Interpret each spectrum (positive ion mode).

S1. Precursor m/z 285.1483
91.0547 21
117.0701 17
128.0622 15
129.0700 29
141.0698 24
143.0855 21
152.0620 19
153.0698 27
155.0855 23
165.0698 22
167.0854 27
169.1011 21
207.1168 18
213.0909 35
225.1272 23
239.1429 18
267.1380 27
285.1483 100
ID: The ion is C18H21O3+. Confidence 0.99. RT 280 s.
Assigned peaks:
285.1483 precursor
267.1380 C18H19O2+
239.1429 C17H19O+
225.1272 C16H17O+
213.0909 C14H13O2+
207.1168 C16H15+
169.1011 C13H13+
167.0854 C13H11+
165.0698 C13H9+
155.0855 C12H11+
153.0698 C12H9+
152.0620 C12H8+•
143.0855 C11H11+
141.0698 C11H9+
129.0700 C10H9+
128.0622 C10H8+•
117.0701 C9H9+
91.0547 C7H7+

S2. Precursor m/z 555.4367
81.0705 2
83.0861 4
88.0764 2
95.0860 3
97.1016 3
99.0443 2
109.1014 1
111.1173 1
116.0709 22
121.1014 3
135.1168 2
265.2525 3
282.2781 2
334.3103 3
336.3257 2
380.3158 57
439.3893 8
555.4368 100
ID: The ion is C31H59N2O6+. Likely class: Carboxylic acids and derivatives. Confidence 0.93. RT 314 s.
Assigned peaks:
555.4368 precursor
439.3893 C26H51N2O3+
380.3158 C23H42NO3+
336.3257 C22H42NO+
334.3103 C22H40NO+
265.2525 C18H33O+
121.1014 C9H13+
116.0709 C5H10NO2+
97.1016 C7H13+
95.0860 C7H11+
83.0861 C6H11+

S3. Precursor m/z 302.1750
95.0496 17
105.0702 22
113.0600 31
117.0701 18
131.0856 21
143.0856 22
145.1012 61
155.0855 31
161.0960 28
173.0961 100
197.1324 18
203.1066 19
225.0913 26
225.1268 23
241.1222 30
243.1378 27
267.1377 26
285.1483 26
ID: The ion is C18H24NO3+. Confidence 0.99. RT 309 s.
Assigned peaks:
285.1483 C18H21O3+
267.1377 C18H19O2+
243.1378 C16H19O2+
241.1222 C16H17O2+
225.1268 C16H17O+
225.0913 C15H13O2+
203.1066 C13H15O2+
197.1324 C15H17+
173.0961 C12H13O+
161.0960 C11H13O+
155.0855 C12H11+
145.1012 C11H13+
143.0856 C11H11+
131.0856 C10H11+
117.0701 C9H9+
113.0600 C6H9O2+
105.0702 C8H9+
95.0496 C6H7O+

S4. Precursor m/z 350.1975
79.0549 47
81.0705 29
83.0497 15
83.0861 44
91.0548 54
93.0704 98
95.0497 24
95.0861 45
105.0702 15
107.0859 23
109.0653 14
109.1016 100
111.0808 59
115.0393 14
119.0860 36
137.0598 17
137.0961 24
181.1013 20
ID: Ion C19H28NO5+, likely [M+NH4]+ of C19H24O5; structure open. Confidence 0.92. RT 310 s.
Assigned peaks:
181.1013 C14H13+
137.0961 C9H13O+
137.0598 C8H9O2+
119.0860 C9H11+
115.0393 C5H7O3+
111.0808 C7H11O+
109.1016 C8H13+
109.0653 C7H9O+
107.0859 C8H11+
105.0702 C8H9+
95.0861 C7H11+
95.0497 C6H7O+
93.0704 C7H9+
91.0548 C7H7+
83.0861 C6H11+
83.0497 C5H7O+
81.0705 C6H9+
79.0549 C6H7+

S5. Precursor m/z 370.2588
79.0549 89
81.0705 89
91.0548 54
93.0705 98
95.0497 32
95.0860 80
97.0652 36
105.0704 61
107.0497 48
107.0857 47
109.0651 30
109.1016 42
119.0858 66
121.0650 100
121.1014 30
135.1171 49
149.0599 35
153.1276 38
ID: Ion C20H36NO5+, likely [M+NH4]+ of C20H32O5; structure open. Confidence 0.91. RT 315 s.
Assigned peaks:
153.1276 C10H17O+
149.0599 C9H9O2+
135.1171 C10H15+
121.1014 C9H13+
121.0650 C8H9O+
119.0858 C9H11+
109.1016 C8H13+
109.0651 C7H9O+
107.0857 C8H11+
107.0497 C7H7O+
105.0704 C8H9+
97.0652 C6H9O+
95.0860 C7H11+
95.0497 C6H7O+
93.0705 C7H9+
91.0548 C7H7+
81.0705 C6H9+
79.0549 C6H7+
Candidates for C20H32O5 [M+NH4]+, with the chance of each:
PGI2, CCCCCC(O)C=CC1C(O)CC2OC(=CCCCC(=O)O)CC21 0.11
Thromboxane A2, CCCCCC(O)C=CC1OC2CC(O2)C1CC=CCCCC(=O)O 0.07
something else 0.82

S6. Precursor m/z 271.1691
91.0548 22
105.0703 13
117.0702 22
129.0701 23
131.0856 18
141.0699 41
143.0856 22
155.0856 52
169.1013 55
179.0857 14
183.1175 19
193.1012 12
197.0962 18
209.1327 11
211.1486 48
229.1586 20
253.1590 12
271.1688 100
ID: The ion is C18H23O2+. Confidence 1.00. RT 313 s.
Assigned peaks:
271.1688 precursor
253.1590 C18H21O+
229.1586 C16H21O+
211.1486 C16H19+
209.1327 C16H17+
197.0962 C14H13O+
193.1012 C15H13+
183.1175 C14H15+
169.1013 C13H13+
155.0856 C12H11+
143.0856 C11H11+
141.0699 C11H9+
131.0856 C10H11+
129.0701 C10H9+
117.0702 C9H9+
105.0703 C8H9+
91.0548 C7H7+

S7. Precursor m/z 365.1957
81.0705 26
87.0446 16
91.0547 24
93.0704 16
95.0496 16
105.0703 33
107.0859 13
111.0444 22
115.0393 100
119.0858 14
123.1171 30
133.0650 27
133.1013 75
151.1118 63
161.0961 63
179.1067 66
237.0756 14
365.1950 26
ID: The ion is C20H29O6+. Confidence 1.00. RT 287 s.
Assigned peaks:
365.1950 precursor
237.0756 C12H13O5+
179.1067 C11H15O2+
161.0961 C11H13O+
151.1118 C10H15O+
133.1013 C10H13+
133.0650 C9H9O+
123.1171 C9H15+
119.0858 C9H11+
115.0393 C5H7O3+
111.0444 C6H7O2+
107.0859 C8H11+
105.0703 C8H9+
95.0496 C6H7O+
93.0704 C7H9+
91.0547 C7H7+
87.0446 C4H7O2+
81.0705 C6H9+

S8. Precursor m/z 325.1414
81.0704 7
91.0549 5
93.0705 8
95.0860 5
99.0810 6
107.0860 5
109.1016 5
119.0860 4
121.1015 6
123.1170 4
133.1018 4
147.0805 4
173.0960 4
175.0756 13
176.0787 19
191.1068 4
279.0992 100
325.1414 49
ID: Ion C18H22NaO4+, likely [M+Na]+ of C18H22O4; structure open. Confidence 0.93. RT 313 s.
Assigned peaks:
325.1414 precursor
279.0992 C16H16NaO3+
191.1068 C12H15O2+
175.0756 C11H11O2+
173.0960 C12H13O+
147.0805 C10H11O+
133.1018 C10H13+
123.1170 C9H15+
121.1015 C9H13+
119.0860 C9H11+
109.1016 C8H13+
107.0860 C8H11+
99.0810 C6H11O+
95.0860 C7H11+
93.0705 C7H9+
91.0549 C7H7+
81.0704 C6H9+

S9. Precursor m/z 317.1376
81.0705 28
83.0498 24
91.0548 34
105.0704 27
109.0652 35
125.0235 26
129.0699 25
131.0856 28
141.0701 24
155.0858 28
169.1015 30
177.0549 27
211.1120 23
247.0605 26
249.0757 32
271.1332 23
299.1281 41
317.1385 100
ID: The ion is C18H21O5+. Confidence 0.99. RT 281 s.
Assigned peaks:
317.1385 precursor
299.1281 C18H19O4+
271.1332 C17H19O3+
249.0757 C13H13O5+
247.0605 C13H11O5+
211.1120 C15H15O+
177.0549 C10H9O3+
169.1015 C13H13+
155.0858 C12H11+
141.0701 C11H9+
131.0856 C10H11+
129.0699 C10H9+
125.0235 C6H5O3+
109.0652 C7H9O+
105.0704 C8H9+
91.0548 C7H7+
83.0498 C5H7O+
81.0705 C6H9+

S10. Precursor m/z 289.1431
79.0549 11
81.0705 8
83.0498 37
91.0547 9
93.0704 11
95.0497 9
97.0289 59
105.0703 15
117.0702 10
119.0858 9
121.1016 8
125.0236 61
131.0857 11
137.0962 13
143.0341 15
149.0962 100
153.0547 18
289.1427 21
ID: The ion is C17H21O4+. Confidence 1.00. RT 282 s.
Assigned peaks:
289.1427 precursor
153.0547 C8H9O3+
149.0962 C10H13O+
143.0341 C6H7O4+
137.0962 C9H13O+
131.0857 C10H11+
125.0236 C6H5O3+
121.1016 C9H13+
119.0858 C9H11+
117.0702 C9H9+
105.0703 C8H9+
97.0289 C5H5O2+
95.0497 C6H7O+
93.0704 C7H9+
91.0547 C7H7+
83.0498 C5H7O+
81.0705 C6H9+
79.0549 C6H7+

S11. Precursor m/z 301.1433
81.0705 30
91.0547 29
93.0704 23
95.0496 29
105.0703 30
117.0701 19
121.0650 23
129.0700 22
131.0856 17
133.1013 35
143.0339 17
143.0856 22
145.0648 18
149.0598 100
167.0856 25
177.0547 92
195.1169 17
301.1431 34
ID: The ion is C18H21O4+. Confidence 0.97. RT 281 s.
Assigned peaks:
301.1431 precursor
195.1169 C15H15+
177.0547 C10H9O3+
167.0856 C13H11+
149.0598 C9H9O2+
145.0648 C10H9O+
143.0856 C11H11+
143.0339 C6H7O4+
133.1013 C10H13+
131.0856 C10H11+
129.0700 C10H9+
121.0650 C8H9O+
117.0701 C9H9+
105.0703 C8H9+
95.0496 C6H7O+
93.0704 C7H9+
91.0547 C7H7+
81.0705 C6H9+

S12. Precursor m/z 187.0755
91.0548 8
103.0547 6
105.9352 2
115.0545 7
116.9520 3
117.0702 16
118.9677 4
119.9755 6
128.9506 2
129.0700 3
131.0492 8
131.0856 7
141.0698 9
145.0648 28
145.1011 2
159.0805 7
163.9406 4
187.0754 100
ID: The ion is C12H11O2+. Confidence 1.00. RT 295 s.
Assigned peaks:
187.0754 precursor
159.0805 C11H11O+
145.0648 C10H9O+
141.0698 C11H9+
131.0856 C10H11+
131.0492 C9H7O+
129.0700 C10H9+
117.0702 C9H9+
115.0545 C9H7+
103.0547 C8H7+
91.0548 C7H7+

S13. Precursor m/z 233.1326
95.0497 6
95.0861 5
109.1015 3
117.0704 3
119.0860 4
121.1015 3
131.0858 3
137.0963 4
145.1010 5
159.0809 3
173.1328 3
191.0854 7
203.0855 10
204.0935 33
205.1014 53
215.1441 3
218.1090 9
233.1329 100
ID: Tentative composition C18H17+. Confidence 0.87. RT 304 s.
Assigned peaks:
233.1329 precursor
218.1090 C17H14+•
205.1014 C16H13+
204.0935 C16H12+•
203.0855 C16H11+
191.0854 C15H11+
145.1010 C11H13+
131.0858 C10H11+
119.0860 C9H11+
117.0704 C9H9+
95.0861 C7H11+

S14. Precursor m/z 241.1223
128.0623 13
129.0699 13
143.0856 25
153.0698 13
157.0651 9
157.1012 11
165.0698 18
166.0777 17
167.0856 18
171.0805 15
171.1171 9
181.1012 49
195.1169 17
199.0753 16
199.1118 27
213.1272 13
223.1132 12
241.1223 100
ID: The ion is C16H17O2+. Confidence 1.00. RT 278 s.
Assigned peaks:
241.1223 precursor
223.1132 C16H15O+
213.1272 C15H17O+
199.1118 C14H15O+
199.0753 C13H11O2+
195.1169 C15H15+
181.1012 C14H13+
171.1171 C13H15+
171.0805 C12H11O+
167.0856 C13H11+
166.0777 C13H10+•
165.0698 C13H9+
157.1012 C12H13+
157.0651 C11H9O+
153.0698 C12H9+
143.0856 C11H11+
129.0699 C10H9+
128.0623 C10H8+•

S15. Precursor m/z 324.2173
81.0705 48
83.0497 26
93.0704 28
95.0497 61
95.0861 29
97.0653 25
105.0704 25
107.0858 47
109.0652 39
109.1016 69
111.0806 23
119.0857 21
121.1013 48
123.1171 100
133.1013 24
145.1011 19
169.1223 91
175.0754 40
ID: The ion is C18H30NO4+. Confidence 0.99. RT 309 s.
Assigned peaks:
175.0754 C11H11O2+
169.1223 C10H17O2+
145.1011 C11H13+
133.1013 C10H13+
123.1171 C9H15+
121.1013 C9H13+
119.0857 C9H11+
111.0806 C7H11O+
109.1016 C8H13+
109.0652 C7H9O+
107.0858 C8H11+
105.0704 C8H9+
97.0653 C6H9O+
95.0861 C7H11+
95.0497 C6H7O+
93.0704 C7H9+
83.0497 C5H7O+
81.0705 C6H9+

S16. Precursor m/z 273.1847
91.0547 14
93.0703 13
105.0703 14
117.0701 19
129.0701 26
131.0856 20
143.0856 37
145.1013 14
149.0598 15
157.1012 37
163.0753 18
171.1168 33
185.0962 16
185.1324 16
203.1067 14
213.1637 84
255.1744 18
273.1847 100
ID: The ion is C18H25O2+. Confidence 0.99. RT 279 s.
Assigned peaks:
273.1847 precursor
255.1744 C18H23O+
213.1637 C16H21+
203.1067 C13H15O2+
185.1324 C14H17+
185.0962 C13H13O+
171.1168 C13H15+
163.0753 C10H11O2+
157.1012 C12H13+
149.0598 C9H9O2+
145.1013 C11H13+
143.0856 C11H11+
131.0856 C10H11+
129.0701 C10H9+
117.0701 C9H9+
105.0703 C8H9+
93.0703 C7H9+
91.0547 C7H7+

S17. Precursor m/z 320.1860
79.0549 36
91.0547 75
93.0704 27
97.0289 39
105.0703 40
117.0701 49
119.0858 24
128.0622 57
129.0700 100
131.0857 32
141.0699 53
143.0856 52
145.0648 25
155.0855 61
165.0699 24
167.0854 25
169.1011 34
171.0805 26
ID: Tentative composition C18H26NO4+. Confidence 0.50. RT 293 s.
Assigned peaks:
171.0805 C12H11O+
169.1011 C13H13+
167.0854 C13H11+
165.0699 C13H9+
155.0855 C12H11+
145.0648 C10H9O+
143.0856 C11H11+
141.0699 C11H9+
131.0857 C10H11+
129.0700 C10H9+
128.0622 C10H8+•
119.0858 C9H11+
117.0701 C9H9+
105.0703 C8H9+
97.0289 C5H5O2+
93.0704 C7H9+
91.0547 C7H7+
79.0549 C6H7+

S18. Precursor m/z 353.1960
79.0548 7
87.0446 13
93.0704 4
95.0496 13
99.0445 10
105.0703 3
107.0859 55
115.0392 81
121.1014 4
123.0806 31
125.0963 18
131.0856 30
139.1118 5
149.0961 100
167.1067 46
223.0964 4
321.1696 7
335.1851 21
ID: Tentative composition C19H29O6+. Confidence 0.78. RT 314 s.
Assigned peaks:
335.1851 C19H27O5+
321.1696 C18H25O5+
223.0964 C12H15O4+
167.1067 C10H15O2+
149.0961 C10H13O+
139.1118 C9H15O+
131.0856 C10H11+
125.0963 C8H13O+
123.0806 C8H11O+
121.1014 C9H13+
115.0392 C5H7O3+
107.0859 C8H11+
99.0445 C5H7O2+
95.0496 C6H7O+
87.0446 C4H7O2+
79.0548 C6H7+

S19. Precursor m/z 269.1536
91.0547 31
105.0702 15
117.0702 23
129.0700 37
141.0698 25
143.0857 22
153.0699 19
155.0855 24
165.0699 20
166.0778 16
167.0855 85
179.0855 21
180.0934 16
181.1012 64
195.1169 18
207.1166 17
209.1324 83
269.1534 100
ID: The ion is C18H21O2+. Confidence 1.00. RT 309 s.
Assigned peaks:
269.1534 precursor
209.1324 C16H17+
207.1166 C16H15+
195.1169 C15H15+
181.1012 C14H13+
180.0934 C14H12+•
179.0855 C14H11+
167.0855 C13H11+
166.0778 C13H10+•
165.0699 C13H9+
155.0855 C12H11+
153.0699 C12H9+
143.0857 C11H11+
141.0698 C11H9+
129.0700 C10H9+
117.0702 C9H9+
105.0702 C8H9+
91.0547 C7H7+

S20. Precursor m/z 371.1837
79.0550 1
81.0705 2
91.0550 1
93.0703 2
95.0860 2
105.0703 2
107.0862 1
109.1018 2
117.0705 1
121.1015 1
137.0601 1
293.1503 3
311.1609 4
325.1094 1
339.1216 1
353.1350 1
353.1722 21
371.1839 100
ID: Ion C20H28NaO5+, likely [M+Na]+ of C20H28O5; structure open. Confidence 0.96. RT 298 s.
Assigned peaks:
371.1839 precursor
353.1722 C20H26NaO4+
137.0601 C8H9O2+
121.1015 C9H13+
117.0705 C9H9+
109.1018 C8H13+
107.0862 C8H11+
105.0703 C8H9+
95.0860 C7H11+
93.0703 C7H9+
91.0550 C7H7+
81.0705 C6H9+
79.0550 C6H7+

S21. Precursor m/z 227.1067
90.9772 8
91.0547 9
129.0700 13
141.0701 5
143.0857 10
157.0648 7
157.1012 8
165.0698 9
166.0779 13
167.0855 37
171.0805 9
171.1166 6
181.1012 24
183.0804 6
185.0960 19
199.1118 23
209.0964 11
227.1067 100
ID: The ion is C15H15O2+. Confidence 1.00. RT 281 s.
Assigned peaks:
227.1067 precursor
209.0964 C15H13O+
199.1118 C14H15O+
185.0960 C13H13O+
183.0804 C13H11O+
181.1012 C14H13+
171.1166 C13H15+
171.0805 C12H11O+
167.0855 C13H11+
166.0779 C13H10+•
165.0698 C13H9+
157.1012 C12H13+
157.0648 C11H9O+
143.0857 C11H11+
141.0701 C11H9+
129.0700 C10H9+
91.0547 C7H7+

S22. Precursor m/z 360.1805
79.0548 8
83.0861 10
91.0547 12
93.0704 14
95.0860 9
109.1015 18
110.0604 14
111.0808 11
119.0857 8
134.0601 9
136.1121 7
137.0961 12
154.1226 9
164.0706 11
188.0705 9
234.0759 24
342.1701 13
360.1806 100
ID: The ion is C20H26NO5+. Confidence 0.99. RT 279 s.
Assigned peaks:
360.1806 precursor
342.1701 C20H24NO4+
234.0759 C12H12NO4+
188.0705 C11H10NO2+
164.0706 C9H10NO2+
154.1226 C9H16NO+
137.0961 C9H13O+
136.1121 C9H14N+
134.0601 C8H8NO+
119.0857 C9H11+
111.0808 C7H11O+
110.0604 C6H8NO+
109.1015 C8H13+
95.0860 C7H11+
93.0704 C7H9+
91.0547 C7H7+
83.0861 C6H11+
79.0548 C6H7+

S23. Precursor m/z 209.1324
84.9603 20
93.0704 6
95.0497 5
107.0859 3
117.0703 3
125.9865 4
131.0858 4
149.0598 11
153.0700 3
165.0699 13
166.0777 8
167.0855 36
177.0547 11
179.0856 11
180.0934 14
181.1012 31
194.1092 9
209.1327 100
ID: The ion is C16H17+. Confidence 0.92. RT 305 s.
Assigned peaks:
209.1327 precursor
194.1092 C15H14+•
181.1012 C14H13+
180.0934 C14H12+•
179.0856 C14H11+
167.0855 C13H11+
166.0777 C13H10+•
165.0699 C13H9+
153.0700 C12H9+
131.0858 C10H11+
117.0703 C9H9+
107.0859 C8H11+
93.0704 C7H9+
Candidates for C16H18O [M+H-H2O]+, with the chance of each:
2-(4-phenylphenyl)butan-2-ol, CCC(C)(O)c1ccc(-c2ccccc2)cc1 0.18
2-(2-phenylphenyl)butan-2-ol, CCC(C)(O)c1ccccc1-c1ccccc1 0.03
something else 0.79

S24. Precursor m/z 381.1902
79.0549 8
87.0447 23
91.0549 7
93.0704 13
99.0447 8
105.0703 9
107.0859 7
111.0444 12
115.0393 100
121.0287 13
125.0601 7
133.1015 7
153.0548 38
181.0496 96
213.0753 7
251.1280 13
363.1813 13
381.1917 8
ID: Ion C20H29O7+, likely [M+H]+ of C20H28O7; structure open. Confidence 0.77. RT 305 s.
Assigned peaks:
381.1917 precursor
363.1813 C20H27O6+
251.1280 C14H19O4+
213.0753 C10H13O5+
181.0496 C9H9O4+
153.0548 C8H9O3+
133.1015 C10H13+
125.0601 C7H9O2+
121.0287 C7H5O2+
115.0393 C5H7O3+
111.0444 C6H7O2+
107.0859 C8H11+
105.0703 C8H9+
99.0447 C5H7O2+
93.0704 C7H9+
91.0549 C7H7+
87.0447 C4H7O2+
79.0549 C6H7+

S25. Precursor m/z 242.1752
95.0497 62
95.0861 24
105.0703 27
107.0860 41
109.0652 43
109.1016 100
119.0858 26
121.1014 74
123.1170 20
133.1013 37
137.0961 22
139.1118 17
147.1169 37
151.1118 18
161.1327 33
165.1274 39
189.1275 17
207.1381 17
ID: The ion is C13H24NO3+. Confidence 1.00. RT 284 s.
Assigned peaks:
207.1381 C13H19O2+
189.1275 C13H17O+
165.1274 C11H17O+
161.1327 C12H17+
151.1118 C10H15O+
147.1169 C11H15+
139.1118 C9H15O+
137.0961 C9H13O+
133.1013 C10H13+
123.1170 C9H15+
121.1014 C9H13+
119.0858 C9H11+
109.1016 C8H13+
109.0652 C7H9O+
107.0860 C8H11+
105.0703 C8H9+
95.0861 C7H11+
95.0497 C6H7O+

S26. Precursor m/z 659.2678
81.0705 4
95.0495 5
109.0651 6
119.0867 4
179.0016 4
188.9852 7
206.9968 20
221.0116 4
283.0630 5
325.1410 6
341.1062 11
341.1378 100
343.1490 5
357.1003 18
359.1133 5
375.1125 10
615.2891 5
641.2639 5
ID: The ion is C32H44NaO13+. Confidence 0.96. RT 280 s.
Assigned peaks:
375.1125 C12H23O13+
359.1133 C19H19O7+
357.1003 C10H22NaO12+
343.1490 C27H19+
341.1062 C10H22NaO11+
325.1410 C18H22NaO4+
283.0630 C7H16NaO10+
119.0867 C9H11+
109.0651 C7H9O+
95.0495 C6H7O+
81.0705 C6H9+
Candidates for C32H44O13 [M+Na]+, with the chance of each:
briarlide E, CCCCCC(=O)OC1C(C)=CC2OC(=O)C3(C)OC23C(OC(C)=O)C2C(C)(O)C(OC(C)=O)C=CC2(C)C(OC(C)=O)C1O 0.14
CCCCCC(=O)OC1C(C)=CC2OC(=O)C3(C)OC23C(OC(C)=O)C2C(C)(O)C(O)C=CC2(C)C(OC(C)=O)C1OC(C)=O 0.05
something else 0.81

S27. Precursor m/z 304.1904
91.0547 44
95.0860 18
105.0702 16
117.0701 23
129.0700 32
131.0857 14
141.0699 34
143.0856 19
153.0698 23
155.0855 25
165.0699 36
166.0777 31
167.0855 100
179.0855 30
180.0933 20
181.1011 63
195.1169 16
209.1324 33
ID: Ion C18H26NO3+, likely [M+NH4]+ of C18H22O3; structure open. Confidence 0.96. RT 304 s.
Assigned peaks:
209.1324 C16H17+
195.1169 C15H15+
167.0855 C13H11+
166.0777 C13H10+•
165.0699 C13H9+
155.0855 C12H11+
153.0698 C12H9+
143.0856 C11H11+
141.0699 C11H9+
131.0857 C10H11+
129.0700 C10H9+
117.0701 C9H9+
105.0702 C8H9+
95.0860 C7H11+
91.0547 C7H7+

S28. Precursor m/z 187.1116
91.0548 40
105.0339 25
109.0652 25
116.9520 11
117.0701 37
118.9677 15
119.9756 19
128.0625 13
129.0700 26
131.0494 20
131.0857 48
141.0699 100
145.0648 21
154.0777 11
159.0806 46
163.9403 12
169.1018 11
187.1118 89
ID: The ion is C13H15O+. Confidence 0.99. RT 313 s.
Assigned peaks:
187.1118 precursor
169.1018 C13H13+
159.0806 C11H11O+
154.0777 C12H10+•
145.0648 C10H9O+
141.0699 C11H9+
131.0857 C10H11+
131.0494 C9H7O+
129.0700 C10H9+
128.0625 C10H8+•
117.0701 C9H9+
109.0652 C7H9O+
105.0339 C7H5O+
91.0548 C7H7+

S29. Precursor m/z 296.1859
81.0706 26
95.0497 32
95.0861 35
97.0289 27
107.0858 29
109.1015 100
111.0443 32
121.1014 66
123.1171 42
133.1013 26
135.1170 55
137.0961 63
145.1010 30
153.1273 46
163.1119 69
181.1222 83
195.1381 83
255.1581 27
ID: Ion C16H26NO4+, likely [M+NH4]+ of C16H22O4; structure open. Confidence 0.92. RT 290 s.
Assigned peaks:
195.1381 C12H19O2+
181.1222 C11H17O2+
163.1119 C11H15O+
153.1273 C10H17O+
145.1010 C11H13+
137.0961 C9H13O+
135.1170 C10H15+
133.1013 C10H13+
123.1171 C9H15+
121.1014 C9H13+
111.0443 C6H7O2+
109.1015 C8H13+
107.0858 C8H11+
97.0289 C5H5O2+
95.0861 C7H11+
95.0497 C6H7O+
81.0706 C6H9+

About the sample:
Source: Stachytarpheta cayennensis
MS platform: Q Exactive
Sample: method: C18 reverse phase, positive mode, Q Exactive; extract: methanol-water (4:1); latitude and longitude as deposited: 21.64 N, 158.07 W; material: plant
Dataset: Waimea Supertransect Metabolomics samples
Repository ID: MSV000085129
